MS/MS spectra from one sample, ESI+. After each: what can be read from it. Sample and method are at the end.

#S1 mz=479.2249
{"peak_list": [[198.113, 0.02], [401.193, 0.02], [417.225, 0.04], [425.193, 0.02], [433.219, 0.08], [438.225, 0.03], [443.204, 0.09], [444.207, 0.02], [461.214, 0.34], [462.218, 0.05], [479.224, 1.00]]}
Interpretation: C23H36NaO9+; most likely C23H36O9 as [M+Na]+. No structure assigned. Elutes at 4.8 min.
Assigned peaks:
  401.193 = C21H30NaO6+ loss of C2H6O3
  417.225 = C22H34NaO6+ loss of CH2O3
  433.219 = C22H34NaO7+ loss of CH2O2
  461.214 = C23H34NaO8+ loss of H2O
  479.224 = precursor

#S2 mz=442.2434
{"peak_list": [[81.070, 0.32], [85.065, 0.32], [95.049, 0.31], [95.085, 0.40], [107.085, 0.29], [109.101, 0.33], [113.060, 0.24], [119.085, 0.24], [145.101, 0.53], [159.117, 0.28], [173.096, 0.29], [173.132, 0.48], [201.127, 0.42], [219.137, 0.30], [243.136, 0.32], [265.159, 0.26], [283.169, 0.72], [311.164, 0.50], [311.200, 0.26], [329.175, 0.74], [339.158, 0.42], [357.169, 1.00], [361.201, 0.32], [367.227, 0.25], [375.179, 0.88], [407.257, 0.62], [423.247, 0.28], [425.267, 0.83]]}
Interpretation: C22H36NO8+; most likely C22H32O8 as [M+NH4]+. No structure assigned. Elutes at 4.9 min.
Ranked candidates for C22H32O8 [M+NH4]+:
  21% Phoxalone, COC1C(O)C(O)C2OC1(O)CCC(=O)OC(c1ccccc1)C(O)C(C)CC2C
  79% none of these
Assigned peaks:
  81.070 = C6H9+
  85.065 = C5H9O+
  95.049 = C6H7O+
  95.085 = C7H11+
  107.085 = C8H11+
  109.101 = C8H13+
  113.060 = C6H9O2+
  119.085 = C9H11+
  145.101 = C11H13+
  159.117 = C12H15+
  173.096 = C12H13O+
  173.132 = C13H17+
  201.127 = C14H17O+
  219.137 = C14H19O2+
  265.159 = C19H21O+ loss of C3H15NO7
  283.169 = C19H23O2+ loss of C3H13NO6
  311.164 = C20H23O3+ loss of C2H13NO5
  311.200 = C21H27O2+ loss of CH9NO6
  329.175 = C20H25O4+ loss of C2H11NO4
  339.158 = C21H23O4+ loss of CH13NO4
  357.169 = C21H25O5+ loss of CH11NO3
  361.201 = C21H29O5+ loss of CH7NO3
  375.179 = C21H27O6+ loss of CH9NO2

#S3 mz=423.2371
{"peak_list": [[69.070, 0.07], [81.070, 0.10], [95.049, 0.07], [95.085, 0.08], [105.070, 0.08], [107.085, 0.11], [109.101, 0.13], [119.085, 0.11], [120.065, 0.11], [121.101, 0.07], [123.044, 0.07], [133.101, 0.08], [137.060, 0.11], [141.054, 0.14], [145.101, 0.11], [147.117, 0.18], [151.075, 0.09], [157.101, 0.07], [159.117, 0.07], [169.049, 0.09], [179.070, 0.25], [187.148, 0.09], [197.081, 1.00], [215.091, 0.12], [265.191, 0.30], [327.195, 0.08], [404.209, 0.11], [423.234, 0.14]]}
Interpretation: Composition C23H35O7+; not identified further. Another ion of the same compound would help confirm this. Elutes at 4.9 min.
Assigned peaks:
  69.070 = C5H9+
  81.070 = C6H9+
  95.049 = C6H7O+
  95.085 = C7H11+
  105.070 = C8H9+
  107.085 = C8H11+
  109.101 = C8H13+
  119.085 = C9H11+
  123.044 = C7H7O2+
  133.101 = C10H13+
  137.060 = C8H9O2+
  141.054 = C7H9O3+
  145.101 = C11H13+
  147.117 = C11H15+
  151.075 = C9H11O2+
  157.101 = C12H13+
  159.117 = C12H15+
  169.049 = C8H9O4+
  179.070 = C10H11O3+
  187.148 = C14H19+
  197.081 = C10H13O4+
  215.091 = C10H15O5+
  327.195 = C21H27O3+ loss of C2H8O4
  423.234 = precursor

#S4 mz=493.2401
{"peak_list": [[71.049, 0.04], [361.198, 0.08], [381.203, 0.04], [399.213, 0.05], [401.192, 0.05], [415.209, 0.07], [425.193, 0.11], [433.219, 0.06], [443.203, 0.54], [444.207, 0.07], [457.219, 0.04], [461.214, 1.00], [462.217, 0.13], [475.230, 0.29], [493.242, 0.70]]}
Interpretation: C24H38NaO9+; most likely C24H38O9 as [M+Na]+. No structure assigned. Elutes at 4.9 min.
Assigned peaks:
  71.049 = C4H7O+
  361.198 = C19H30NaO5+ loss of C5H8O4
  399.213 = C22H32NaO5+ loss of C2H6O4
  401.192 = C21H30NaO6+ loss of C3H8O3
  415.209 = C22H32NaO6+ loss of C2H6O3
  433.219 = C22H34NaO7+ loss of C2H4O2
  461.214 = C23H34NaO8+ loss of CH4O
  475.230 = C24H36NaO8+ loss of H2O
  493.242 = precursor

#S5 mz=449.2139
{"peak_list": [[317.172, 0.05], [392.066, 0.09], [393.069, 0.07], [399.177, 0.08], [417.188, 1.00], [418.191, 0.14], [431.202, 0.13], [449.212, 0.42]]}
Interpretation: C22H34NaO8+; most likely C22H34O8 as [M+Na]+. No structure assigned. Elutes at 5.0 min.
Assigned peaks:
  317.172 = C17H26NaO4+ loss of C5H8O4
  417.188 = C21H30NaO7+ loss of CH4O
  449.212 = precursor

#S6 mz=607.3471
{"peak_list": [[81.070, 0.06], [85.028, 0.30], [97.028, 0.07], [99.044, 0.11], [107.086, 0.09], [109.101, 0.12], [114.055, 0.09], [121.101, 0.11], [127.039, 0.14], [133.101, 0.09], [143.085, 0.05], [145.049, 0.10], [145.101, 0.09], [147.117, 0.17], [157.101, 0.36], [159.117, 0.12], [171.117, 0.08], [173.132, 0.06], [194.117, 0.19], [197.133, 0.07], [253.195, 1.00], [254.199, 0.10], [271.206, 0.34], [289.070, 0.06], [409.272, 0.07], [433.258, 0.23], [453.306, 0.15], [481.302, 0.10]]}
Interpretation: C33H51O10+; most likely C33H50O10 as [M+H]+. No structure assigned. Elutes at 5.0 min.
Assigned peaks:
  81.070 = C6H9+
  85.028 = C4H5O2+
  97.028 = C5H5O2+
  99.044 = C5H7O2+
  107.086 = C8H11+
  109.101 = C8H13+
  127.039 = C6H7O3+
  133.101 = C10H13+
  143.085 = C11H11+
  145.049 = C6H9O4+
  145.101 = C11H13+
  147.117 = C11H15+
  157.101 = C12H13+
  159.117 = C12H15+
  171.117 = C13H15+
  173.132 = C13H17+
  197.133 = C15H17+
  253.195 = C19H25+
  271.206 = C19H27O+
  289.070 = C15H13O6+
  433.258 = C25H37O6+ loss of C8H14O4
  453.306 = C22H45O9+ loss of C11H6O

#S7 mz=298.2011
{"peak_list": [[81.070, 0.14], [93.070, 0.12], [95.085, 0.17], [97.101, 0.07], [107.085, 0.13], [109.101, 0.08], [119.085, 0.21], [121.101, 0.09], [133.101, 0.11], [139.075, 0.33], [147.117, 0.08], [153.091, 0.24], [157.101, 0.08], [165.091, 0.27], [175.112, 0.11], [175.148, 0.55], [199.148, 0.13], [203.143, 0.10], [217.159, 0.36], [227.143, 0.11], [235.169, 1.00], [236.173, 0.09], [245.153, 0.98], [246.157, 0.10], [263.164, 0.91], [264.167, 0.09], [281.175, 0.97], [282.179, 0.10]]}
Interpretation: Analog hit: Isolactarorufin | CC1(C)CC2C(C1)C(C)(O)C13CC1(COC3=O)C2O | [M+NH4]+ | delta +14.0157 | +CH2. So [M+NH4]+ of C16H24O4. The scaffold is a hypothesis. Elutes at 5.1 min.
Assigned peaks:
  81.070 = C6H9+
  93.070 = C7H9+
  95.085 = C7H11+
  107.085 = C8H11+ loss of C8H17NO4
  109.101 = C8H13+ loss of C8H15NO4
  119.085 = C9H11+ loss of C7H17NO4
  133.101 = C10H13+ loss of C6H15NO4
  147.117 = C11H15+ loss of C5H13NO4
  157.101 = C12H13+ loss of C4H15NO4
  175.148 = C13H19+ loss of C3H9NO4
  199.148 = C15H19+ loss of CH9NO4
  203.143 = C14H19O+ loss of C2H9NO3
  217.159 = C15H21O+ loss of CH7NO3
  227.143 = C16H19O+ loss of H9NO3
  235.169 = C15H23O2+ loss of CH5NO2
  245.153 = C16H21O2+ loss of 2 H2O + NH3
  263.164 = C16H23O3+ loss of H2O + NH3
  281.175 = C16H25O4+ loss of NH3

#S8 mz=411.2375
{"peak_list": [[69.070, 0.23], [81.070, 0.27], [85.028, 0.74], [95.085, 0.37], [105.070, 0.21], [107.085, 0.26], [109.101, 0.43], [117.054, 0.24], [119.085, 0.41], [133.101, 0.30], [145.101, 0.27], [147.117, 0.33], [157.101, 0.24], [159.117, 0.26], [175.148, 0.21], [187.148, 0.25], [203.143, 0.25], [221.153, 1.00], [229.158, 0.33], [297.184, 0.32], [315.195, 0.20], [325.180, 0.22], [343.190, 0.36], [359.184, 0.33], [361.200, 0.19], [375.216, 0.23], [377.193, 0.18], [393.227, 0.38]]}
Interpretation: Composition C22H35O7+; not identified further. Elutes at 5.1 min.
Assigned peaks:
  69.070 = C5H9+
  81.070 = C6H9+
  85.028 = C4H5O2+
  95.085 = C7H11+
  105.070 = C8H9+
  107.085 = C8H11+
  109.101 = C8H13+
  117.054 = C5H9O3+
  119.085 = C9H11+
  133.101 = C10H13+
  145.101 = C11H13+
  147.117 = C11H15+
  157.101 = C12H13+
  159.117 = C12H15+
  175.148 = C13H19+
  187.148 = C14H19+
  203.143 = C14H19O+
  221.153 = C14H21O2+ loss of C8H14O5
  229.158 = C16H21O+ loss of C6H14O6
  297.184 = C20H25O2+ loss of C2H10O5
  315.195 = C20H27O3+ loss of C2H8O4
  325.180 = C21H25O3+ loss of CH10O4
  343.190 = C21H27O4+ loss of CH8O3
  359.184 = C21H27O5+ loss of CH8O2
  361.200 = C21H29O5+ loss of CH6O2
  375.216 = C22H31O5+ loss of 2 H2O
  393.227 = C22H33O6+ loss of H2O

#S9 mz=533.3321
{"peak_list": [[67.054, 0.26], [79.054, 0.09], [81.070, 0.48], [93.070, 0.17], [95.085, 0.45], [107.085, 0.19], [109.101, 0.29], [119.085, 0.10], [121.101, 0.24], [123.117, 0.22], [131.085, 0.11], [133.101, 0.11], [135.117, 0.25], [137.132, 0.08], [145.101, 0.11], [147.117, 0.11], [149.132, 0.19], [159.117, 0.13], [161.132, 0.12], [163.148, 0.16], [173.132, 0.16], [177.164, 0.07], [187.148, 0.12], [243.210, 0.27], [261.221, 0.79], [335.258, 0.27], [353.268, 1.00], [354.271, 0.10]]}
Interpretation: C27H49O10+; most likely C27H48O10 as [M+H]+. No structure assigned. Elutes at 5.2 min.
Assigned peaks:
  67.054 = C5H7+
  79.054 = C6H7+
  81.070 = C6H9+
  93.070 = C7H9+
  95.085 = C7H11+
  107.085 = C8H11+
  109.101 = C8H13+
  119.085 = C9H11+
  123.117 = C9H15+
  131.085 = C10H11+
  133.101 = C10H13+
  135.117 = C10H15+
  137.132 = C10H17+
  145.101 = C11H13+
  147.117 = C11H15+
  149.132 = C11H17+
  159.117 = C12H15+
  161.132 = C12H17+
  163.148 = C12H19+
  173.132 = C13H17+
  177.164 = C13H21+
  187.148 = C14H19+
  243.210 = C18H27+
  261.221 = C18H29O+
  335.258 = C21H35O3+ loss of C6H14O7
  353.268 = C21H37O4+ loss of C6H12O6

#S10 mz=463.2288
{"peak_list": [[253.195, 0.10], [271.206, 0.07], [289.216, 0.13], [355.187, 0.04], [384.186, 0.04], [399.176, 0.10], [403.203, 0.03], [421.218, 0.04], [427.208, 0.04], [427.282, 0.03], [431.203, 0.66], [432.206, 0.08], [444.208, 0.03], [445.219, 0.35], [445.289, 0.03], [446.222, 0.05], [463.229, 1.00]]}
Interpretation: C23H36NaO8+; most likely C23H36O8 as [M+Na]+. No structure assigned. Elutes at 5.4 min.
Assigned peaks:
  253.195 = C19H25+
  271.206 = C19H27O+ loss of C4H9NaO7
  289.216 = C19H29O2+ loss of C4H7NaO6
  355.187 = C20H28NaO4+ loss of C3H8O4
  421.218 = C21H34NaO7+ loss of C2H2O
  431.203 = C22H32NaO7+ loss of CH4O
  445.219 = C23H34NaO7+ loss of H2O
  463.229 = precursor

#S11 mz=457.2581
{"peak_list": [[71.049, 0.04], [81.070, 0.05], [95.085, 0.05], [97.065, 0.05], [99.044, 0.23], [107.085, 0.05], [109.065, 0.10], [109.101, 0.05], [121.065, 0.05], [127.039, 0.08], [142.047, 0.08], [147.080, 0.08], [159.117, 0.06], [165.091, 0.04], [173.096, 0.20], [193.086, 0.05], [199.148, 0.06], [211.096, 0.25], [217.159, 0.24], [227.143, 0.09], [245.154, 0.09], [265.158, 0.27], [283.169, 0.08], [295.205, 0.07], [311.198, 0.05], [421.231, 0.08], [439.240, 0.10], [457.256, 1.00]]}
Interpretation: Ion formula probably C27H37O6+. Elutes at 5.5 min.
Assigned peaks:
  71.049 = C4H7O+
  81.070 = C6H9+
  95.085 = C7H11+
  97.065 = C6H9O+
  99.044 = C5H7O2+
  107.085 = C8H11+
  109.065 = C7H9O+
  109.101 = C8H13+
  121.065 = C8H9O+
  127.039 = C6H7O3+
  147.080 = C10H11O+
  159.117 = C12H15+
  165.091 = C10H13O2+
  173.096 = C12H13O+
  193.086 = C11H13O3+
  199.148 = C15H19+
  211.096 = C11H15O4+
  217.159 = C15H21O+
  227.143 = C16H19O+
  245.154 = C16H21O2+
  265.158 = C19H21O+ loss of C8H16O5
  283.169 = C19H23O2+ loss of C8H14O4
  295.205 = C21H27O+ loss of C6H10O5
  457.256 = precursor

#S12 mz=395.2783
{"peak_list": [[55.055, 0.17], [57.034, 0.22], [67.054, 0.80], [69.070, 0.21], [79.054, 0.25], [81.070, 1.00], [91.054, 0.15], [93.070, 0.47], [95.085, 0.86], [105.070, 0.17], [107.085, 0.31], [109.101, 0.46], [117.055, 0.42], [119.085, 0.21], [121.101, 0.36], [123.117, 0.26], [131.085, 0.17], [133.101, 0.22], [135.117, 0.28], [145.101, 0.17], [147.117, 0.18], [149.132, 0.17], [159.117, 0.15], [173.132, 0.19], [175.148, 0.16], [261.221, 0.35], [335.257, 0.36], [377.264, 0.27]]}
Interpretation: Composition C23H39O5+; not identified further. Likely class: Glycerolipids. Elutes at 5.5 min.
Assigned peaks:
  55.055 = C4H7+
  57.034 = C3H5O+
  67.054 = C5H7+
  69.070 = C5H9+
  79.054 = C6H7+
  81.070 = C6H9+
  91.054 = C7H7+
  93.070 = C7H9+
  95.085 = C7H11+
  105.070 = C8H9+
  107.085 = C8H11+
  109.101 = C8H13+
  117.055 = C5H9O3+
  119.085 = C9H11+
  123.117 = C9H15+
  131.085 = C10H11+
  133.101 = C10H13+
  135.117 = C10H15+
  145.101 = C11H13+
  147.117 = C11H15+
  149.132 = C11H17+
  159.117 = C12H15+
  173.132 = C13H17+
  175.148 = C13H19+
  261.221 = C18H29O+ loss of C5H10O4
  335.257 = C21H35O3+ loss of C2H4O2

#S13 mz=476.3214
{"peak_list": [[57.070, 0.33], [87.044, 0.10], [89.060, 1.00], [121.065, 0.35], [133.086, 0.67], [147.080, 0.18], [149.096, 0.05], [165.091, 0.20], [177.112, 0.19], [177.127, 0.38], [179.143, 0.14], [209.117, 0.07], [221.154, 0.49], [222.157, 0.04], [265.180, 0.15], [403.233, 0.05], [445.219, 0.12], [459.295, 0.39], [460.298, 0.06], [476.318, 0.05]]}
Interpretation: C24H46NO8+; most likely C24H42O8 as [M+NH4]+. No structure assigned. Elutes at 5.5 min.
Ranked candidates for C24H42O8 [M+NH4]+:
  12% CC(C)(C)c1ccc(OCCOCCOCCOCCOCCOCCOCCO)cc1 (in silico)
  3% CCC(C)c1ccc(OCCOCCOCCOCCOCCOCCOCCO)cc1 (in silico)
  85% none of these
Assigned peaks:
  57.070 = C4H9+
  87.044 = C4H7O2+
  89.060 = C4H9O2+
  121.065 = C8H9O+
  133.086 = C6H13O3+
  147.080 = C10H11O+
  149.096 = C10H13O+
  165.091 = C10H13O2+
  177.112 = C8H17O4+
  177.127 = C12H17O+
  179.143 = C12H19O+
  209.117 = C12H17O3+
  221.154 = C14H21O2+
  403.233 = C20H35O8+ loss of C4H11N
  459.295 = C24H43O8+ loss of NH3
  476.318 = precursor

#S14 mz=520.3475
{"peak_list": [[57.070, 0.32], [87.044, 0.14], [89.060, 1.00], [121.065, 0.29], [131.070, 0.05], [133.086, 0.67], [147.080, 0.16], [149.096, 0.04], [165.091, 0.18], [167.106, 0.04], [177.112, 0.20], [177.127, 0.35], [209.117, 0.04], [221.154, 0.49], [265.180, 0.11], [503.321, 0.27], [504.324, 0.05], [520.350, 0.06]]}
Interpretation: C26H50NO9+; most likely C26H46O9 as [M+NH4]+. No structure assigned. Elutes at 5.5 min.
Assigned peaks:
  57.070 = C4H9+
  87.044 = C4H7O2+
  89.060 = C4H9O2+
  121.065 = C8H9O+
  131.070 = C6H11O3+
  133.086 = C6H13O3+
  147.080 = C10H11O+
  149.096 = C10H13O+
  165.091 = C10H13O2+
  167.106 = C10H15O2+
  177.112 = C8H17O4+
  177.127 = C12H17O+
  209.117 = C12H17O3+
  221.154 = C14H21O2+
  265.180 = C16H25O3+
  503.321 = C26H47O9+ loss of NH3
  520.350 = precursor

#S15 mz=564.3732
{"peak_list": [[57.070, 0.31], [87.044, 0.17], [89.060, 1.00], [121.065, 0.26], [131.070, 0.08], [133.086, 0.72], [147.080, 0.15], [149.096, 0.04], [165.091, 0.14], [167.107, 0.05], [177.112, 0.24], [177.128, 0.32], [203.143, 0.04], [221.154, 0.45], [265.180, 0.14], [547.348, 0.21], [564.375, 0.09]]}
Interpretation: C28H54NO10+; most likely C28H50O10 as [M+NH4]+. No structure assigned. Elutes at 5.5 min.
Ranked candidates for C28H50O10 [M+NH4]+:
  14% CC(C)(C)c1ccc(OCCOCCOCCOCCOCCOCCOCCOCCOCCO)cc1 (in silico)
  86% none of these
Assigned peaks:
  57.070 = C4H9+
  87.044 = C4H7O2+
  89.060 = C4H9O2+
  121.065 = C8H9O+
  131.070 = C6H11O3+
  133.086 = C6H13O3+
  147.080 = C10H11O+
  149.096 = C10H13O+
  165.091 = C10H13O2+
  167.107 = C10H15O2+
  177.112 = C8H17O4+
  177.128 = C12H17O+
  203.143 = C14H19O+
  221.154 = C14H21O2+
  265.180 = C16H25O3+
  547.348 = C28H51O10+ loss of NH3
  564.375 = precursor

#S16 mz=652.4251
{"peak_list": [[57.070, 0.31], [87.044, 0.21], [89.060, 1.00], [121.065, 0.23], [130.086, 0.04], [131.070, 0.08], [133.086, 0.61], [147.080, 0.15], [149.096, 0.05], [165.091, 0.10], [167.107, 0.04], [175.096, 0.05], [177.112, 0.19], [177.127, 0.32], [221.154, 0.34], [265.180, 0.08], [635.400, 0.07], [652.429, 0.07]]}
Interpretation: C32H62NO12+; most likely C32H58O12 as [M+NH4]+. No structure assigned. Likely class: Benzene and substituted derivatives. Elutes at 5.6 min.
Ranked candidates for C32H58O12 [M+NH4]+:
  22% CC(C)(C)c1ccc(OCCOCCOCCOCCOCCOCCOCCOCCOCCOCCOCCO)cc1 (in silico)
  78% none of these
Assigned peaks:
  57.070 = C4H9+
  87.044 = C4H7O2+
  89.060 = C4H9O2+
  121.065 = C8H9O+
  131.070 = C6H11O3+
  133.086 = C6H13O3+
  147.080 = C10H11O+
  149.096 = C10H13O+
  165.091 = C10H13O2+
  167.107 = C10H15O2+
  175.096 = C8H15O4+
  177.112 = C8H17O4+
  177.127 = C12H17O+
  221.154 = C14H21O2+
  265.180 = C16H25O3+
  635.400 = C32H59O12+ loss of NH3
  652.429 = precursor

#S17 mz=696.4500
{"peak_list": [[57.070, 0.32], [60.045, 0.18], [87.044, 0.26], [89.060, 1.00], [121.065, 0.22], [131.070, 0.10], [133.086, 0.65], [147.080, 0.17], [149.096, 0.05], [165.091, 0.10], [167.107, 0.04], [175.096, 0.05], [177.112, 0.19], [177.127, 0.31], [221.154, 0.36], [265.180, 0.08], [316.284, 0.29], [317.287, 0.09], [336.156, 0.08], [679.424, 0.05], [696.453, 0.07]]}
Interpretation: Composition C34H66NO13+; not identified further. Elutes at 5.6 min.
Assigned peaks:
  57.070 = C4H9+
  87.044 = C4H7O2+
  89.060 = C4H9O2+
  121.065 = C8H9O+
  131.070 = C6H11O3+
  133.086 = C6H13O3+
  147.080 = C10H11O+
  149.096 = C10H13O+
  165.091 = C10H13O2+
  167.107 = C10H15O2+
  175.096 = C8H15O4+
  177.112 = C8H17O4+
  177.127 = C12H17O+
  221.154 = C14H21O2+
  265.180 = C16H25O3+
  316.284 = C18H38NO3+
  679.424 = C34H63O13+ loss of NH3
  696.453 = precursor

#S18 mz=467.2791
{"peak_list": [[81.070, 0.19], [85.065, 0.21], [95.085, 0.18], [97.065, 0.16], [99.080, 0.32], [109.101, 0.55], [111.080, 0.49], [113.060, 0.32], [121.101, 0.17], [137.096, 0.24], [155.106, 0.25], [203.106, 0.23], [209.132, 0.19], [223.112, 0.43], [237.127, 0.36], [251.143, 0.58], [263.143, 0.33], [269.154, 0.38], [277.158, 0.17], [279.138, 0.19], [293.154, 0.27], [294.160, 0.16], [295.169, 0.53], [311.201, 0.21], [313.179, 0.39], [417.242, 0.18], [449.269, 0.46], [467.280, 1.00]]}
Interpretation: Composition C29H39O5+; not identified further. Elutes at 5.8 min.
Assigned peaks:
  81.070 = C6H9+
  85.065 = C5H9O+
  95.085 = C7H11+
  97.065 = C6H9O+
  99.080 = C6H11O+
  109.101 = C8H13+
  111.080 = C7H11O+
  113.060 = C6H9O2+
  137.096 = C9H13O+
  155.106 = C9H15O2+
  203.106 = C13H15O2+
  209.132 = C16H17+
  223.112 = C16H15O+
  237.127 = C17H17O+
  251.143 = C18H19O+
  263.143 = C19H19O+
  269.154 = C18H21O2+ loss of C11H18O3
  277.158 = C20H21O+ loss of C9H18O4
  279.138 = C19H19O2+ loss of C10H20O3
  293.154 = C20H21O2+ loss of C9H18O3
  295.169 = C20H23O2+ loss of C9H16O3
  311.201 = C21H27O2+ loss of C8H12O3
  313.179 = C20H25O3+ loss of C9H14O2
  417.242 = C28H33O3+ loss of CH6O2
  449.269 = C29H37O4+ loss of H2O
  467.280 = precursor

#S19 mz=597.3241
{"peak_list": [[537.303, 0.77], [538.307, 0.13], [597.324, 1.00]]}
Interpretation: C29H50NaO11+; most likely C29H50O11 as [M+Na]+. No structure assigned. Elutes at 5.9 min.
Assigned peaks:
  537.303 = C27H46NaO9+ loss of C2H4O2
  597.324 = precursor

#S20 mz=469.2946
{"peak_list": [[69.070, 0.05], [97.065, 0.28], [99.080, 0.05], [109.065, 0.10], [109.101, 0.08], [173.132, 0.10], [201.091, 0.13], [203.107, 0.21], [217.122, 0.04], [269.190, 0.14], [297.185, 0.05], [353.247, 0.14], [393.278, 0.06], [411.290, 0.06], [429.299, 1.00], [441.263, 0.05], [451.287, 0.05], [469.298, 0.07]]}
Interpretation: Ion formula probably C29H41O5+. Another ion of the same compound would help confirm this. Elutes at 6.3 min.
Assigned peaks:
  69.070 = C5H9+
  97.065 = C6H9O+
  99.080 = C6H11O+
  109.065 = C7H9O+
  109.101 = C8H13+
  173.132 = C13H17+
  201.091 = C13H13O2+
  203.107 = C13H15O2+
  217.122 = C14H17O2+
  269.190 = C19H25O+
  297.185 = C20H25O2+ loss of C9H16O3
  353.247 = C24H33O2+ loss of C5H8O3
  393.278 = C27H37O2+ loss of C2H4O3
  411.290 = C27H39O3+ loss of C2H2O2
  441.263 = C27H37O5+ loss of C2H4
  469.298 = precursor

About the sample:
Species: Alternaria
MS platform: Q Exactive
Extract: ethyl acetate
Method: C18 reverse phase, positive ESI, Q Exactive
Material: fungal culture extract
Time: 3 weeks
Dataset: Chemical and Genetic Fungal Diversity
Tags: LCMS, ALTERNARIA
